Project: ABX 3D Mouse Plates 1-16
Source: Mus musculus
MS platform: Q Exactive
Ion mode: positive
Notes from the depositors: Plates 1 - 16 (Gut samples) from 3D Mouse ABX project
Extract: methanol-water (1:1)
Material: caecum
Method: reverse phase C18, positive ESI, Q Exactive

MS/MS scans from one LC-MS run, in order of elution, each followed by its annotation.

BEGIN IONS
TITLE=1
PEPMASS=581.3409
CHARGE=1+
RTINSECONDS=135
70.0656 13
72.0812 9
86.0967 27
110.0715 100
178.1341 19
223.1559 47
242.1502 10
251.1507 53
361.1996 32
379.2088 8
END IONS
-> Ion C26H45N8O7+, likely [M+H]+ of C26H44N8O7; structure open. Likely class: Polypeptides. (p = 0.94).
Assigned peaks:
m/z 379.2088 C17H27N6O4+
m/z 361.1996 C17H25N6O3+
m/z 251.1507 C12H19N4O2+
m/z 242.1502 C11H20N3O3+
m/z 223.1559 C11H19N4O+
m/z 178.1341 C10H16N3+
m/z 110.0715 C5H8N3+
m/z 86.0967 C5H12N+
m/z 72.0812 C4H10N+
m/z 70.0656 C4H8N+
Candidates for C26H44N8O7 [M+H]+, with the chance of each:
CC(C)CC(NC(=O)C(N)Cc1cnc[nH]1)C(=O)NC(CCC(N)=O)C(=O)NC(CC(C)C)C(=O)NC(C)C(=O)O (in silico): 0.08
CC(C)CC(N)C(=O)NC(Cc1cnc[nH]1)C(=O)NC(CCC(N)=O)C(=O)NC(CC(C)C)C(=O)NC(C)C(=O)O (in silico): 0.04
other: 0.88

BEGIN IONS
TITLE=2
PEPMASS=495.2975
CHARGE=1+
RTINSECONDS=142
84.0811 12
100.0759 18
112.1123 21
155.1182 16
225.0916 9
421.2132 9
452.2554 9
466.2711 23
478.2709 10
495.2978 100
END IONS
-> Ion C28H39N4O4+, likely [M+H]+ of C28H38N4O4; structure open. Likely class: Macrolactams. (p = 0.99).
Assigned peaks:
m/z 495.2978 C28H39N4O4+ precursor
m/z 478.2709 C28H36N3O4+
m/z 466.2711 C27H36N3O4+
m/z 452.2554 C26H34N3O4+
m/z 421.2132 C25H29N2O4+
m/z 225.0916 C15H13O2+
m/z 155.1182 C8H15N2O+
m/z 112.1123 C7H14N+
m/z 100.0759 C5H10NO+
m/z 84.0811 C5H10N+
Candidates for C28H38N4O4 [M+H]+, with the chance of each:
O=C1CC2NCCCNCCCCN(CCCN1)C(=O)CCc1ccc(O)c(c1)Oc1ccc2cc1 (in silico): 0.18
other: 0.82

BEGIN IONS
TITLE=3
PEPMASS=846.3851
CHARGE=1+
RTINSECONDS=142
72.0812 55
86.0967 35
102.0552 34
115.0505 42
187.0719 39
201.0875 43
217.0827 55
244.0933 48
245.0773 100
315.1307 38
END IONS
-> Ion C34H56N9O16+, likely [M+H]+ of C34H55N9O16; structure open. Likely class: Polypeptides. (p = 0.94).
Assigned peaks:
m/z 245.0773 C9H13N2O6+
m/z 244.0933 C9H14N3O5+
m/z 201.0875 C8H13N2O4+
m/z 187.0719 C7H11N2O4+
m/z 115.0505 C4H7N2O2+
m/z 102.0552 C4H8NO2+
m/z 86.0967 C5H12N+
m/z 72.0812 C4H10N+

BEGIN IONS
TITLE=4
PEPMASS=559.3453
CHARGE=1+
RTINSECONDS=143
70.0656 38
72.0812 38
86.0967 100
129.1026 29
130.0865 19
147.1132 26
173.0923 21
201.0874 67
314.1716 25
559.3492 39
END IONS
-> Ion C25H47N6O8+, likely [M+H]+ of C25H46N6O8; structure open. Likely class: Carboxylic acids and derivatives. (p = 0.98).
Assigned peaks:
m/z 559.3492 C25H47N6O8+ precursor
m/z 314.1716 C14H24N3O5+
m/z 201.0874 C8H13N2O4+
m/z 173.0923 C7H13N2O3+
m/z 147.1132 C6H15N2O2+
m/z 130.0865 C6H12NO2+
m/z 86.0967 C5H12N+
m/z 72.0812 C4H10N+
m/z 70.0656 C4H8N+

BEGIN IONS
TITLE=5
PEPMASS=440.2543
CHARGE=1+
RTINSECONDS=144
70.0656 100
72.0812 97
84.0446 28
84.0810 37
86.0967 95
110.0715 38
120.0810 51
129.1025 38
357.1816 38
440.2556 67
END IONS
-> Ion formula probably C25H34N3O4+. This ion alone may not settle the call. (p = 0.59).
Assigned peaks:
m/z 440.2556 C25H34N3O4+ precursor
m/z 357.1816 C20H25N2O4+
m/z 120.0810 C8H10N+
m/z 110.0715 C5H8N3+
m/z 86.0967 C5H12N+
m/z 84.0810 C5H10N+
m/z 84.0446 C4H6NO+
m/z 72.0812 C4H10N+
m/z 70.0656 C4H8N+

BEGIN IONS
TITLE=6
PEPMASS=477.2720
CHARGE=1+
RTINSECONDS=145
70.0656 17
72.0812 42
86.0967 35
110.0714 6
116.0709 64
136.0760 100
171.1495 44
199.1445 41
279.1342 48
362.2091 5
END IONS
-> Ion C24H37N4O6+, likely [M+H]+ of C24H36N4O6; structure open. Likely class: Polypeptides. (p = 0.99).
Assigned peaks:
m/z 362.2091 C19H28N3O4+
m/z 279.1342 C14H19N2O4+
m/z 199.1445 C10H19N2O2+
m/z 171.1495 C9H19N2O+
m/z 136.0760 C8H10NO+
m/z 116.0709 C5H10NO2+
m/z 110.0714 C5H8N3+
m/z 86.0967 C5H12N+
m/z 72.0812 C4H10N+
m/z 70.0656 C4H8N+
Candidates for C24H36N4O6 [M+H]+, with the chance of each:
CC(C)C(N)C(=O)NC(C(=O)NC(Cc1ccc(O)cc1)C(=O)N1CCCC1C(=O)O)C(C)C (in silico): 0.19
other: 0.81

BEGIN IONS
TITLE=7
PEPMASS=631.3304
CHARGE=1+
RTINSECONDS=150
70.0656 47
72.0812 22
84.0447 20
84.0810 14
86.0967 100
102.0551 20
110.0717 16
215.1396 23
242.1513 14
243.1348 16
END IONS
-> Ion C27H47N6O11+, likely [M+H]+ of C27H46N6O11; structure open. (p = 0.93).
Assigned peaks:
m/z 242.1513 C11H20N3O3+
m/z 215.1396 C10H19N2O3+
m/z 110.0717 C5H8N3+
m/z 102.0551 C4H8NO2+
m/z 86.0967 C5H12N+
m/z 84.0810 C5H10N+
m/z 84.0447 C4H6NO+
m/z 72.0812 C4H10N+
m/z 70.0656 C4H8N+

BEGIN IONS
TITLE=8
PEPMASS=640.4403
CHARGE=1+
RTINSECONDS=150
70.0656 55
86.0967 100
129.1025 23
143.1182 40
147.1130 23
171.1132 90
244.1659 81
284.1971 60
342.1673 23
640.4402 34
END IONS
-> Ion C31H58N7O7+, likely [M+H]+ of C31H57N7O7; structure open. (p = 0.95).
Assigned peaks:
m/z 640.4402 C31H58N7O7+ precursor
m/z 284.1971 C14H26N3O3+
m/z 244.1659 C11H22N3O3+
m/z 171.1132 C8H15N2O2+
m/z 147.1130 C6H15N2O2+
m/z 143.1182 C7H15N2O+
m/z 86.0967 C5H12N+
m/z 70.0656 C4H8N+

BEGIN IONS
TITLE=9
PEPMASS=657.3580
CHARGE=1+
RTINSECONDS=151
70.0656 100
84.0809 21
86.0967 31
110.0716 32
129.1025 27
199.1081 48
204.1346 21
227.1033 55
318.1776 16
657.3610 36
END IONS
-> Ion C28H49N8O10+, likely [M+H]+ of C28H48N8O10; structure open. Likely class: Polypeptides. (p = 0.99).
Assigned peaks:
m/z 657.3610 C28H49N8O10+ precursor
m/z 318.1776 C12H24N5O5+
m/z 227.1033 C10H15N2O4+
m/z 204.1346 C8H18N3O3+
m/z 199.1081 C9H15N2O3+
m/z 110.0716 C5H8N3+
m/z 86.0967 C5H12N+
m/z 84.0809 C5H10N+
m/z 70.0656 C4H8N+
Candidates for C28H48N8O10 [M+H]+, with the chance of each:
CCC(C)C(NC(=O)C(CCC(=O)O)NC(=O)C1CCCN1)C(=O)NC(CC(N)=O)C(=O)NCC(=O)NC(CCCCN)C(=O)O (in silico): 0.05
CC(C)CC(NC(=O)C(CCC(=O)O)NC(=O)C1CCCN1)C(=O)NC(CC(N)=O)C(=O)NCC(=O)NC(CCCCN)C(=O)O (in silico): 0.05
other: 0.90

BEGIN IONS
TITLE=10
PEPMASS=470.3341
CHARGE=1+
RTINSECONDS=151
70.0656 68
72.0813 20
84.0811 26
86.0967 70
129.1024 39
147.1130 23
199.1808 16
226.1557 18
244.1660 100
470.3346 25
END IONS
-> Ion C23H44N5O5+, likely [M+H]+ of C23H43N5O5; structure open. Likely class: Polypeptides. (p = 0.99).
Assigned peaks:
m/z 470.3346 C23H44N5O5+ precursor
m/z 244.1660 C11H22N3O3+
m/z 226.1557 C11H20N3O2+
m/z 199.1808 C11H23N2O+
m/z 147.1130 C6H15N2O2+
m/z 86.0967 C5H12N+
m/z 84.0811 C5H10N+
m/z 72.0813 C4H10N+
m/z 70.0656 C4H8N+

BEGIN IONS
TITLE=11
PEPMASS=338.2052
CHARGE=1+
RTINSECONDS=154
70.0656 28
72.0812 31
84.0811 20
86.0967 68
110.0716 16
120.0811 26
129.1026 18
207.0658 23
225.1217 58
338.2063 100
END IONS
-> Ion C15H29N3NaO4+, likely [M+Na]+ of C15H29N3O4; structure open. (p = 0.95).
Assigned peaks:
m/z 338.2063 C15H29N3NaO4+ precursor
m/z 225.1217 C9H18N2NaO3+
m/z 120.0811 C8H10N+
m/z 110.0716 C5H8N3+
m/z 86.0967 C5H12N+
m/z 84.0811 C5H10N+
m/z 72.0812 C4H10N+
m/z 70.0656 C4H8N+

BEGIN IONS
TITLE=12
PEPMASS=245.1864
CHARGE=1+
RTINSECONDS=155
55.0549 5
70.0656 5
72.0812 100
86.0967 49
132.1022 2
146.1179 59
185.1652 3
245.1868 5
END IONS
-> Ion C12H25N2O3+, likely [M+H]+ of C12H24N2O3; structure open. Likely class: Carboxylic acids and derivatives. (p = 1.00).
Assigned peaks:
m/z 245.1868 C12H25N2O3+ precursor
m/z 146.1179 C7H16NO2+
m/z 86.0967 C5H12N+
m/z 72.0812 C4H10N+
m/z 70.0656 C4H8N+
m/z 55.0549 C4H7+
